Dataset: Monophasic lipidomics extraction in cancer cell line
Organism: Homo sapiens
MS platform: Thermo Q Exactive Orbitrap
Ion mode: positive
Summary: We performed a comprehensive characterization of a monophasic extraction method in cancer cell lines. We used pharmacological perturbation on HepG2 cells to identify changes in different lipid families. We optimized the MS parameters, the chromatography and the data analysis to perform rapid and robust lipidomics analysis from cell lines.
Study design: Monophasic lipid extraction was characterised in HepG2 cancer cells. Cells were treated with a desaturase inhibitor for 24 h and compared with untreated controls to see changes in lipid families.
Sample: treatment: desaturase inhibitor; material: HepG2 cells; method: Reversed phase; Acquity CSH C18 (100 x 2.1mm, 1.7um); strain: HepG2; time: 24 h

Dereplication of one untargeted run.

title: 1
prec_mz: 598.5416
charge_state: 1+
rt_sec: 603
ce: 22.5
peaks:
- pic 563.5039 / 999 [C36H67O4+ loss of H2O + NH3]
- pic 313.2737 / 546 [C19H37O3+]
- pic 299.2586 / 451 [C18H35O3+]
- pic 339.2894 / 416 [C21H39O3+]
- pic 325.2738 / 404 [C20H37O3+]
- pic 327.2892 / 102 [C20H39O3+]
- pic 95.0857 / 42 [C7H11+]
- pic 251.2353 / 34
- pic 285.2420 / 33
- pic 81.0700 / 32
ID: diacylglycerol; DG 33:1; C36H68O5; [M+NH4]+.

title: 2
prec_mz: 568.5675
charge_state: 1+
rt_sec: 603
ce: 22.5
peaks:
- pic 550.5560 / 999 [C36H72NO2+ loss of H2O]
- pic 284.2947 / 319 [C18H38NO+]
- pic 302.3055 / 99 [C18H40NO2+]
- pic 266.2844 / 99 [C18H36N+]
- pic 568.5662 / 94 [C36H74NO3+ (precursor)]
- pic 532.5422 / 56
- pic 60.0447 / 43 [C2H6NO+]
- pic 102.1280 / 13
- pic 81.0701 / 12 [C6H9+]
- pic 550.6261 / 12
ID: [M+H]+ of Cer 36:0;O2, C36H73NO3; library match, given at the level the spectrum supports.

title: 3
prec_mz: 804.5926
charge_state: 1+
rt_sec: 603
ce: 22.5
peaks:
- pic 184.0734 / 999 [C5H15NO4P+]
- pic 385.2737 / 333
- pic 185.0771 / 220
- pic 420.3247 / 65
- pic 186.0779 / 53
- pic 86.0964 / 16
- pic 335.3291 / 15
- pic 109.1012 / 14
- pic 322.3434 / 11
ID: Composition C47H83NO7P+; not identified further. Confidence 0.98.

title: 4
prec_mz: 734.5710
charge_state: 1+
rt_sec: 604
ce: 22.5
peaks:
- pic 593.5503 / 999 [C38H73O4+ loss of C2H8NO4P]
- pic 184.0733 / 362 [C5H15NO4P+]
- pic 65.9502 / 41
- pic 97.1010 / 28
- pic 83.0857 / 23
- pic 123.1164 / 20
- pic 65.9469 / 19
- pic 556.5731 / 19
- pic 109.1015 / 18
- pic 71.0858 / 18
ID: Composition C40H81NO8P+; not identified further. Confidence 0.94.

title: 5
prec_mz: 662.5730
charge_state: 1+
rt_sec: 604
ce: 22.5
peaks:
- pic 339.2887 / 999 [C21H39O3+]
- pic 363.2896 / 651 [C23H39O3+]
- pic 627.5339 / 505 [C41H71O4+ loss of H2O + NH3]
- pic 289.2529 / 231 [C20H33O+]
- pic 95.0858 / 92 [C7H11+]
- pic 109.1013 / 76 [C8H13+]
- pic 271.2423 / 61 [C20H31+]
- pic 461.1418 / 60
- pic 378.9678 / 59
- pic 83.0859 / 52 [C6H11+]
ID: Fragments are those of a diacylglycerol. Mass fits DG 18:1_20:3, C41H72O5, as [M+NH4]+.

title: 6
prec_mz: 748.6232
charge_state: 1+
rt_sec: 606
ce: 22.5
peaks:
- pic 184.0733 / 999 [C5H15NO4P+]
- pic 607.5585 / 226
- pic 748.6152 / 85 [C42H87NO7P+ (precursor)]
- pic 88.1125 / 25
- pic 343.3123 / 23
- pic 606.5513 / 18
- pic 342.3102 / 18
- pic 607.4827 / 12
- pic 283.8522 / 11
- pic 200.8468 / 10
ID: Lipid: PC O-34:0 (C42H86NO7P, [M+H]+).

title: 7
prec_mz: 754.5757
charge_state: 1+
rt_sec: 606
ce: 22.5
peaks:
- pic 363.2890 / 999 [C23H39O3+]
- pic 392.2905 / 396 [C20H43NO4P+]
- pic 205.1951 / 107 [C15H25+]
- pic 88.1121 / 81 [C5H14N+]
- pic 408.3996 / 77
- pic 307.2992 / 74 [C21H39O+]
- pic 587.9618 / 60
- pic 743.9196 / 58
- pic 271.2412 / 57 [C20H31+]
- pic 81.0703 / 55 [C6H9+]
ID: Composition C43H81NO7P+; not identified further. Confidence 1.00.

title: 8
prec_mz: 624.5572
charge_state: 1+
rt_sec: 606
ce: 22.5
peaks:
- pic 589.5189 / 999 [C38H69O4+ loss of H2O + NH3]
- pic 325.2740 / 659 [C20H37O3+]
- pic 339.2892 / 650 [C21H39O3+]
- pic 88.1122 / 147
- pic 311.2583 / 66 [C19H35O3+]
- pic 589.4318 / 57
- pic 327.2859 / 43
- pic 251.2357 / 38
- pic 332.3824 / 38
- pic 337.8251 / 38
ID: Composition C38H74NO5+; not identified further. Likely class: Glycerolipids. Confidence 1.00.

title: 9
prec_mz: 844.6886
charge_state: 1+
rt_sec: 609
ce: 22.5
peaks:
- pic 664.6219 / 999 [C42H82NO4+ loss of C6H12O6]
- pic 659.5976 / 490
- pic 682.6342 / 289 [C42H84NO5+ loss of C6H10O5]
- pic 282.2792 / 230 [C18H36NO+]
- pic 646.6157 / 72 [C42H80NO3+ loss of C6H14O7]
- pic 596.8934 / 57
- pic 342.9587 / 54
- pic 416.2564 / 53
- pic 172.1552 / 48
- pic 630.0087 / 47
ID: Lipid HexCer 42:1;O4 (C48H93NO10, [M+H]+); chains and positions are not fixed. Confidence 0.98.

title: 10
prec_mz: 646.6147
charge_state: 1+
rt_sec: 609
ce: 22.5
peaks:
- pic 264.2682 / 999 [C18H34N+]
- pic 280.2630 / 692 [C18H34NO+]
- pic 60.0447 / 628 [C2H6NO+]
- pic 408.3835 / 319 [C26H50NO2+]
- pic 628.6002 / 150 [C42H78NO2+ loss of H2O]
- pic 252.2690 / 141 [C17H34N+]
- pic 262.2528 / 109 [C18H32N+]
- pic 282.2787 / 93 [C18H36NO+]
- pic 298.2731 / 84 [C18H36NO2+]
- pic 188.7864 / 81
ID: Lipid: Cer 18:1;O2/24:2 (C42H79NO3, [M+H]+).

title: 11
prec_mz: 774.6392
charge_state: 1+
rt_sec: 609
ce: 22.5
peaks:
- pic 184.0732 / 999 [C5H15NO4P+]
- pic 633.5721 / 101
- pic 774.6406 / 66 [C44H89NO7P+ (precursor)]
- pic 185.0759 / 15
- pic 632.5627 / 13
- pic 565.1949 / 11
- pic 585.2670 / 10
ID: ether phosphatidylcholine; PC O-36:1; C44H88NO7P; [M+H]+.

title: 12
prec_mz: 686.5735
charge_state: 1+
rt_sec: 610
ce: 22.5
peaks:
- pic 341.3047 / 999 [C21H41O3+]
- pic 651.5353 / 348 [C43H71O4+ loss of H2O + NH3]
- pic 293.2262 / 68 [C22H29+]
- pic 109.1014 / 61 [C8H13+]
- pic 311.2383 / 57 [C22H31O+]
- pic 71.0858 / 55 [C5H11+]
- pic 81.0701 / 52 [C6H9+]
- pic 95.0857 / 49 [C7H11+]
- pic 385.2722 / 44 [C25H37O3+]
- pic 341.3429 / 41 [C22H45O2+]
ID: DG 18:0_22:6, C43H72O5, [M+NH4]+; diacylglycerol by its class-specific fragments.

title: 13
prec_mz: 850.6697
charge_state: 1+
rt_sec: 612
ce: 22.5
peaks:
- pic 184.0734 / 999 [C5H15NO4P+]
- pic 850.6660 / 20 [C50H93NO7P+ (precursor)]
- pic 676.9491 / 17
- pic 393.3395 / 17
- pic 88.1125 / 16
- pic 544.2496 / 16
- pic 363.1648 / 16
- pic 130.8982 / 15
- pic 217.8178 / 14
- pic 97.0984 / 13
ID: Level 3: PC O-42:5 | C50H92NO7P | [M+H]+.

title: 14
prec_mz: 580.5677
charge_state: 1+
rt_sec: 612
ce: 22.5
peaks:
- pic 250.2527 / 999 [C17H32N+]
- pic 264.2685 / 702 [C18H34N+]
- pic 562.5554 / 294 [C37H72NO2+ loss of H2O]
- pic 278.2847 / 206 [C19H36N+]
- pic 268.2639 / 166 [C17H34NO+]
- pic 544.5470 / 112 [C37H70NO+ loss of 2 H2O]
- pic 282.2797 / 101 [C18H36NO+]
- pic 238.2531 / 65 [C16H32N+]
- pic 88.1123 / 38
- pic 236.2378 / 36
ID: [M+H]+ of Cer 37:1;O2, C37H73NO3 (rule-based lipid annotation).

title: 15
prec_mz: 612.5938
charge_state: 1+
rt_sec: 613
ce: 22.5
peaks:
- pic 594.5814 / 999 [C38H76NO3+ loss of H2O]
- pic 60.0449 / 226 [C2H6NO+]
- pic 300.2903 / 125 [C18H38NO2+]
- pic 577.5143 / 113
- pic 88.1121 / 97 [C5H14N+]
- pic 612.5904 / 89 [C38H78NO4+ (precursor)]
- pic 282.2808 / 85 [C18H36NO+]
- pic 339.2898 / 80
- pic 102.1275 / 75 [C6H16N+]
- pic 290.2696 / 66 [C16H36NO3+]
ID: Lipid Cer 38:0;O3 (C38H77NO4, [M+H]+); chains and positions are not fixed. Confidence 0.92.

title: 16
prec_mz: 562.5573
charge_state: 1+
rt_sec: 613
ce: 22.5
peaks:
- pic 250.2528 / 999 [C17H32N+]
- pic 264.2682 / 369 [C18H34N+]
- pic 562.5569 / 225 [C37H72NO2+ (precursor)]
- pic 278.2840 / 132 [C19H36N+]
- pic 268.2634 / 119 [C17H34NO+]
- pic 236.2376 / 50 [C16H30N+]
- pic 282.2787 / 42 [C18H36NO+]
- pic 330.2079 / 39
- pic 201.0789 / 29
- pic 95.9196 / 29
ID: Composition C37H72NO2+; not identified further. Likely class: Sphingolipids. Confidence 0.99.

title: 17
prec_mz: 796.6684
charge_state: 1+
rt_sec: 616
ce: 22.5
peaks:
- pic 264.2688 / 999 [C18H34N+]
- pic 250.2531 / 598 [C17H32N+]
- pic 616.6042 / 298 [C41H78NO2+ loss of C6H12O6]
- pic 778.6581 / 272 [C47H88NO7+ loss of H2O]
- pic 598.5884 / 186
- pic 404.8453 / 164
- pic 282.2791 / 63 [C18H36NO+]
- pic 268.2624 / 46 [C17H34NO+]
- pic 473.7341 / 43
- pic 391.3696 / 39
ID: HexCer 41:2;O2, C47H89NO8, [M+H]+; hexosylceramide by its class-specific fragments. Only the total of carbons and double bonds is known.

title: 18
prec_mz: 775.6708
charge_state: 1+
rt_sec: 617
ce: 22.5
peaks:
- pic 184.0733 / 999 [C5H15NO4P+]
- pic 759.0797 / 10
ID: Lipid SM 39:0;O2 (C44H91N2O6P, [M+H]+); chains and positions are not fixed. Confidence 0.90.

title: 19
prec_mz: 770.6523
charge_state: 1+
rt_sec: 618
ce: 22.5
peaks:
- pic 250.2525 / 999 [C17H32N+]
- pic 264.2683 / 662 [C18H34N+]
- pic 590.5864 / 438 [C39H76NO2+ loss of C6H12O6]
- pic 752.6396 / 220 [C45H86NO7+ loss of H2O]
- pic 572.5800 / 213 [C39H74NO+ loss of C6H14O7]
- pic 236.2380 / 112 [C16H30N+]
- pic 238.2543 / 107 [C16H32N+]
- pic 574.5909 / 63 [C39H76NO+ loss of C6H12O7]
- pic 629.5509 / 57
- pic 268.2631 / 56 [C17H34NO+]
ID: HexCer 39:1;O2, C45H87NO8, [M+H]+; hexosylceramide by its class-specific fragments. Sum composition; the individual chains are not resolved.

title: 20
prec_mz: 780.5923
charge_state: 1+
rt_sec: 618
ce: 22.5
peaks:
- pic 361.2729 / 999 [C23H37O3+]
- pic 420.3216 / 440 [C22H47NO4P+]
- pic 203.1790 / 72 [C15H23+]
- pic 534.5131 / 67
- pic 95.0856 / 60 [C7H11+]
- pic 621.9033 / 59
- pic 102.1277 / 57 [C6H16N+]
- pic 387.4149 / 56
- pic 517.1323 / 55
- pic 81.0701 / 54 [C6H9+]
ID: Composition C45H83NO7P+; not identified further. Likely class: Glycerophospholipids. Confidence 1.00.
